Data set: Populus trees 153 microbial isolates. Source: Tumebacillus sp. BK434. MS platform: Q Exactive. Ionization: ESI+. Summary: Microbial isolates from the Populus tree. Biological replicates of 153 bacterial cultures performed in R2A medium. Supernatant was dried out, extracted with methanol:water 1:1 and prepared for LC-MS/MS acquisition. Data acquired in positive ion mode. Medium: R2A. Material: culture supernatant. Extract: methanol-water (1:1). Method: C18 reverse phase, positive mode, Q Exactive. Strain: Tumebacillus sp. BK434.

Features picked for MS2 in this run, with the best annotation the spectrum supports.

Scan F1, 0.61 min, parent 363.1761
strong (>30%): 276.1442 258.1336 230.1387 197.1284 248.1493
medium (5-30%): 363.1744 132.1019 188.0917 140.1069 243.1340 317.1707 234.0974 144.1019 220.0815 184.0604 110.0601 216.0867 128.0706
C15H27N2O8+; most likely C15H26N2O8 as [M+H]+. No structure assigned. Class: Carboxylic acids and derivatives. (p = 0.73).
Assigned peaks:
m/z 110.0601 C6H8NO+
m/z 128.0706 C6H10NO2+
m/z 132.1019 C6H14NO2+
m/z 140.1069 C8H14NO+
m/z 144.1019 C7H14NO2+
m/z 184.0604 C8H10NO4+
m/z 188.0917 C8H14NO4+
m/z 197.1284 C10H17N2O2+
m/z 216.0867 C9H14NO5+
m/z 220.0815 C8H14NO6+
m/z 230.1387 C11H20NO4+
m/z 234.0974 C9H16NO6+
m/z 243.1340 C11H19N2O4+
m/z 248.1493 C11H22NO5+
m/z 258.1336 C12H20NO5+
m/z 276.1442 C12H22NO6+ (C3H5NO2 lost)
m/z 317.1707 C14H25N2O6+ (CH2O2 lost)
m/z 363.1744 C15H27N2O8+ (precursor)

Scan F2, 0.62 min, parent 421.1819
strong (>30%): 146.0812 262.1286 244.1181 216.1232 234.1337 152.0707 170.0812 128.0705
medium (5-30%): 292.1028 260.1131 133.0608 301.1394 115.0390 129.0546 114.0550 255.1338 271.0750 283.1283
Ion formula probably C17H29N2O10+. (p = 0.59).
Assigned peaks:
m/z 114.0550 C5H8NO2+
m/z 115.0390 C5H7O3+
m/z 128.0705 C6H10NO2+
m/z 129.0546 C6H9O3+
m/z 133.0608 C4H9N2O3+
m/z 146.0812 C6H12NO3+
m/z 152.0707 C8H10NO2+
m/z 170.0812 C8H12NO3+
m/z 216.1232 C10H18NO4+
m/z 234.1337 C10H20NO5+
m/z 244.1181 C11H18NO5+
m/z 255.1338 C12H19N2O4+
m/z 260.1131 C11H18NO6+
m/z 262.1286 C11H20NO6+
m/z 283.1283 C13H19N2O5+
m/z 292.1028 C11H18NO8+
m/z 301.1394 C13H21N2O6+

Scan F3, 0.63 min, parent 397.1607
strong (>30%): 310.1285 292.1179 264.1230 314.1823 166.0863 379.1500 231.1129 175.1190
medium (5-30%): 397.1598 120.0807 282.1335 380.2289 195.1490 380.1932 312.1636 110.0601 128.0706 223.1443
Composition C18H25N2O8+; not identified further. (p = 0.98).
Assigned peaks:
m/z 110.0601 C6H8NO+
m/z 120.0807 C8H10N+
m/z 128.0706 C6H10NO2+
m/z 166.0863 C9H12NO2+
m/z 195.1490 C11H19N2O+
m/z 223.1443 C12H19N2O2+
m/z 231.1129 C13H15N2O2+
m/z 264.1230 C14H18NO4+
m/z 282.1335 C14H20NO5+
m/z 292.1179 C15H18NO5+
m/z 310.1285 C15H20NO6+ (C3H5NO2 lost)
m/z 379.1500 C18H23N2O7+ (H2O lost)
m/z 397.1598 C18H25N2O8+ (precursor)

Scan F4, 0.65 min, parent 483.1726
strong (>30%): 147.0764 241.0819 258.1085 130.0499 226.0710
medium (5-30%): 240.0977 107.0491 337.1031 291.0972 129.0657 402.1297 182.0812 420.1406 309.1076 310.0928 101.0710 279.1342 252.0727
C20H27N4O10+; most likely C20H26N4O10 as [M+H]+. No structure assigned. Class: Carboxylic acids and derivatives. (p = 0.97).
Assigned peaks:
m/z 101.0710 C4H9N2O+
m/z 107.0491 C7H7O+
m/z 129.0657 C5H9N2O2+
m/z 130.0499 C5H8NO3+
m/z 147.0764 C5H11N2O3+
m/z 182.0812 C9H12NO3+
m/z 226.0710 C10H12NO5+
m/z 240.0977 C10H14N3O4+
m/z 241.0819 C10H13N2O5+
m/z 258.1085 C10H16N3O5+
m/z 279.1342 C14H19N2O4+
m/z 291.0972 C14H15N2O5+
m/z 309.1076 C14H17N2O6+
m/z 310.0928 C14H16NO7+
m/z 337.1031 C15H17N2O7+
m/z 402.1297 C19H20N3O7+ (CH7NO3 lost)
m/z 420.1406 C19H22N3O8+ (CH5NO2 lost)

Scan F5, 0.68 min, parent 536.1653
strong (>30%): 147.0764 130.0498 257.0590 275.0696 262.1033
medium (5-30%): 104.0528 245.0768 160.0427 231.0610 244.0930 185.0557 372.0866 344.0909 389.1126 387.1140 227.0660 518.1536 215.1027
C19H30N5O11S+; most likely C19H29N5O11S as [M+H]+. No structure assigned. Class: Polypeptides. (p = 0.98).
Assigned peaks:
m/z 104.0528 C4H10NS+
m/z 130.0498 C5H8NO3+
m/z 147.0764 C5H11N2O3+
m/z 160.0427 C6H10NO2S+
m/z 185.0557 C7H9N2O4+
m/z 215.1027 C9H15N2O4+
m/z 227.0660 C9H11N2O5+
m/z 231.0610 C8H11N2O6+
m/z 244.0930 C9H14N3O5+
m/z 245.0768 C9H13N2O6+
m/z 262.1033 C9H16N3O6+
m/z 344.0909 C13H18N3O6S+
m/z 372.0866 C14H18N3O7S+
m/z 518.1536 C19H28N5O10S+ (H2O lost)

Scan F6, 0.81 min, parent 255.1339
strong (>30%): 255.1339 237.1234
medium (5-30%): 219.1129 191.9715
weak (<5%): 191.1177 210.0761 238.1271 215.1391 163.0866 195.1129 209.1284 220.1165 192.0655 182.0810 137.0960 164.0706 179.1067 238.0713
C12H19N2O4+; most likely C12H18N2O4 as [M+H]+. No structure assigned. (p = 0.95).
Assigned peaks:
m/z 163.0866 C9H11N2O+ (C3H8O3 lost)
m/z 191.1177 C11H15N2O+ (CH2O2 + H2O lost)
m/z 195.1129 C10H15N2O2+ (C2H4O2 lost)
m/z 209.1284 C11H17N2O2+ (CH2O2 lost)
m/z 210.0761 C10H12NO4+ (C2H7N lost)
m/z 219.1129 C12H15N2O2+ (2 H2O lost)
m/z 237.1234 C12H17N2O3+ (H2O lost)
m/z 255.1339 C12H19N2O4+ (precursor)

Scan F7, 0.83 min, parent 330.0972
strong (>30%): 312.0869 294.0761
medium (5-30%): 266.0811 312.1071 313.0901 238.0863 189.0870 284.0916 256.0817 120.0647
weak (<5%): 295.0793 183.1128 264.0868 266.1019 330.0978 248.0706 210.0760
C17H16NO6+; most likely C17H15NO6 as [M+H]+. No structure assigned. (p = 0.86).
Assigned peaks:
m/z 238.0863 C15H12NO2+ (C2H4O4 lost)
m/z 266.0811 C16H12NO3+ (CH2O2 + H2O lost)
m/z 284.0916 C16H14NO4+ (CH2O2 lost)
m/z 294.0761 C17H12NO4+ (2 H2O lost)
m/z 312.0869 C17H14NO5+ (H2O lost)
m/z 330.0978 C17H16NO6+ (precursor)

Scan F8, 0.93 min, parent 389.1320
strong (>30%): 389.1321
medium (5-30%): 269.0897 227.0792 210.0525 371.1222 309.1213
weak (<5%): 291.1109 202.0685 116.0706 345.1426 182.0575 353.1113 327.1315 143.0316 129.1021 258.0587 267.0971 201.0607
C17H22N2NaO7+; most likely C17H22N2O7 as [M+Na]+. No structure assigned. (p = 0.99).
Assigned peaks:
m/z 116.0706 C5H10NO2+
m/z 129.1021 C6H13N2O+
m/z 143.0316 C4H8NaO4+
m/z 182.0575 C10H9NNaO+
m/z 202.0685 C6H13NNaO5+
m/z 210.0525 C11H9NNaO2+
m/z 227.0792 C11H12N2NaO2+
m/z 258.0587 C8H13NNaO7+
m/z 267.0971 C12H15N2O5+
m/z 269.0897 C13H14N2NaO3+
m/z 309.1213 C16H18N2NaO3+ (CH4O4 lost)
m/z 327.1315 C16H20N2NaO4+ (CH2O3 lost)
m/z 345.1426 C16H22N2NaO5+ (CO2 lost)
m/z 371.1222 C17H20N2NaO6+ (H2O lost)
m/z 389.1321 C17H22N2NaO7+ (precursor)
